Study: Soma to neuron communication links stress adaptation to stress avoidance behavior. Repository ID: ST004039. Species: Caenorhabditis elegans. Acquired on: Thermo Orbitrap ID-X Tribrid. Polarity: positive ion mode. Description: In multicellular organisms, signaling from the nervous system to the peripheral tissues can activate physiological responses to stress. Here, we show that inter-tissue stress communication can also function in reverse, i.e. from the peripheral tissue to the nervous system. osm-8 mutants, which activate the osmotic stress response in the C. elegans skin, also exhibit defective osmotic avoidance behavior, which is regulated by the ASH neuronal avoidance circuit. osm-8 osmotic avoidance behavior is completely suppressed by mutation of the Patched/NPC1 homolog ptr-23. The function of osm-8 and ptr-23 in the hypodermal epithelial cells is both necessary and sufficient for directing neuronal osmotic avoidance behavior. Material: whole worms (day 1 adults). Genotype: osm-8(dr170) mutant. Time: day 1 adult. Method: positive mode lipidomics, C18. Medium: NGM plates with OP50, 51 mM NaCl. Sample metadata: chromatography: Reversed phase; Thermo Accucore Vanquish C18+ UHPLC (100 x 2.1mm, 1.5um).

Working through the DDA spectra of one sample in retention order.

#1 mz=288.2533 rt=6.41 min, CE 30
88.0757 | 42 <C4H10NO+> / 100.0846 | 11 / 106.0861 | 100 <C4H12NO2+ (loss of C12H22O)> / 113.0597 | 13 <C6H9O2+ (loss of C10H25NO)> / 166.0924 | 11 / 227.2016 | 22
Result: Lauryl diethanolamide, CCCCCCCCCCCC(=O)N(CCO)CCO or a close isomer (C16H33NO3, [M+H]+). Likely class: Fatty Acyls.
Candidates for C16H33NO3 [M+H]+, with the chance of each: Lauryl diethanolamide, CCCCCCCCCCCC(=O)N(CCO)CCO, p=0.16; something else, p=0.84

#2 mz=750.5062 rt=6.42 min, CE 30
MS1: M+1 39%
113.8994 | 6 / 120.9042 | 7 / 149.0060 | 6 / 184.0733 | 100 <C5H15NO4P+> / 185.0779 | 7 / 207.2341 | 7 / 261.0083 | 7 / 354.3534 | 8 / 591.5347 | 7 <C38H71O4+ (loss of C4H2NO4P)> / 616.6773 | 7
Result: PC 34:6, C42H72NO8P, [M+H]+; phosphatidylcholine by its class-specific fragments.

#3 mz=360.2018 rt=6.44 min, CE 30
74.0962 | 42 <C4H12N+> / 88.1121 | 100 <C5H14N+> / 123.0800 | 37 <C8H11O+> / 202.9955 | 32
Result: The ion is C17H30NO7+. Another ion of the same compound would help confirm this.

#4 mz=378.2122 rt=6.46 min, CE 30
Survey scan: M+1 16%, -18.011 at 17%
55.0542 | 31 <C4H7+> / 57.0334 | 50 <C3H5O+> / 59.0490 | 30 <C3H7O+> / 59.0603 | 33 / 60.0807 | 22 / 67.0541 | 14 <C5H7+> / 69.0335 | 11 <C4H5O+> / 69.0699 | 17 <C5H9+> / 71.0492 | 33 <C4H7O+> / 73.0647 | 20 <C4H9O+> / 74.0964 | 49 / 83.0491 | 18 <C5H7O+> / 85.0283 | 11 <C4H5O2+> / 85.0647 | 28 <C5H9O+> / 87.0441 | 18 <C4H7O2+> / 88.1119 | 54 / 95.0490 | 12 <C6H7O+> / 95.0855 | 21 <C7H11+> / 97.0647 | 90 <C6H9O+> / 99.0439 | 100 <C5H7O2+> / 99.0801 | 14 <C6H11O+> / 101.0596 | 49 <C5H9O2+> / 109.0647 | 13 <C7H9O+> / 109.1012 | 12 <C8H13+> / 111.0802 | 38 <C7H11O+> / 113.0596 | 53 <C6H9O2+> / 115.0750 | 43 <C6H11O2+> / 123.0803 | 40 <C8H11O+> / 123.1169 | 12 <C9H15+> / 125.0597 | 13 <C7H9O2+> / 131.0700 | 34 <C6H11O3+> / 137.0961 | 12 <C9H13O+> / 139.0753 | 15 <C8H11O2+> / 141.0911 | 26 <C8H13O2+> / 142.0987 | 19 / 378.2098 | 13 <C17H32NO8+ precursor>
Result: The ion is C17H32NO8+.

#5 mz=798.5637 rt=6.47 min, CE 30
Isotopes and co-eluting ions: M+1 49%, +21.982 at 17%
86.0965 | 5 <C5H12N+> / 146.9827 | 5 / 184.0732 | 100 <C5H15NO4P+> / 615.4349 | 7 / 739.4310 | 3
Result: Lipid PC 36:4;O (C44H80NO9P, [M+H]+); chains and positions are not fixed.

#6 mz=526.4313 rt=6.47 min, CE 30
59.0153 | 16 / 88.1118 | 30 / 89.0593 | 100 / 121.9338 | 15 / 133.0863 | 71 / 177.1120 | 19 / 327.2011 | 22 <C14H31O8+ (loss of C13H29N)>
Result: The ion is C27H60NO8+. Likely class: Organooxygen compounds.

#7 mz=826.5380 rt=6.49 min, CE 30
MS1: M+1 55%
124.9996 | 2 / 184.0733 | 100 <C5H15NO4P+>
Result: Lipid PC 40:10 (C48H76NO8P, [M+H]+); chains and positions are not fixed.

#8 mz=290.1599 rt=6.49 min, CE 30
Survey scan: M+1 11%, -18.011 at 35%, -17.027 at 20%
127.0751 | 54 <C7H11O2+ (loss of C6H13NO4)> / 167.1073 | 31 <C10H15O2+ (loss of C3H9NO4)> / 169.0863 | 100 <C9H13O3+ (loss of C4H11NO3)> / 227.1279 | 46 <C12H19O4+ (loss of CH5NO2)>
Result: The ion is C13H24NO6+.

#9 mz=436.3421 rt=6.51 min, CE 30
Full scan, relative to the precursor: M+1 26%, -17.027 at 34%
59.0490 | 14 <C3H7O+> / 59.0603 | 16 / 71.0854 | 19 <C5H11+> / 99.0439 | 21 <C5H7O2+> / 149.0229 | 100 <C8H5O3+> / 167.0337 | 29 <C8H7O4+> / 196.7790 | 13 / 277.9244 | 15
Result: Likely formula C26H42O4 ([M+NH4]+, ion C26H46NO4+). Likely class: Benzene and substituted derivatives.

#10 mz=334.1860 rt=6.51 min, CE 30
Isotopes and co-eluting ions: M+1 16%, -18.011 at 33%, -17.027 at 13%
95.0855 | 33 <C7H11+> / 97.0646 | 100 <C6H9O+> / 101.0596 | 50 <C5H9O2+> / 113.0597 | 47 <C6H9O2+> / 115.0751 | 41 <C6H11O2+> / 123.0801 | 41 <C8H11O+> / 224.7660 | 30
Result: The ion is C15H28NO7+.

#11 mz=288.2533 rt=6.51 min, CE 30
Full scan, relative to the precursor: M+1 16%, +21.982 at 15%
88.0756 | 58 <C4H10NO+> / 89.1130 | 15 / 106.0863 | 100 <C4H12NO2+ (loss of C12H22O)> / 227.2018 | 20
Result: Lauryl diethanolamide, CCCCCCCCCCCC(=O)N(CCO)CCO or a close isomer (C16H33NO3, [M+H]+). Likely class: Fatty Acyls.
Candidates for C16H33NO3 [M+H]+, with the chance of each: Lauryl diethanolamide, CCCCCCCCCCCC(=O)N(CCO)CCO, p=0.16; something else, p=0.84

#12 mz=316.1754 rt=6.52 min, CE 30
102.0910 | 100 <C5H12NO+> / 111.0437 | 77 <C6H7O2+> / 113.0594 | 76 <C6H9O2+>
Result: The ion is C15H26NO6+.
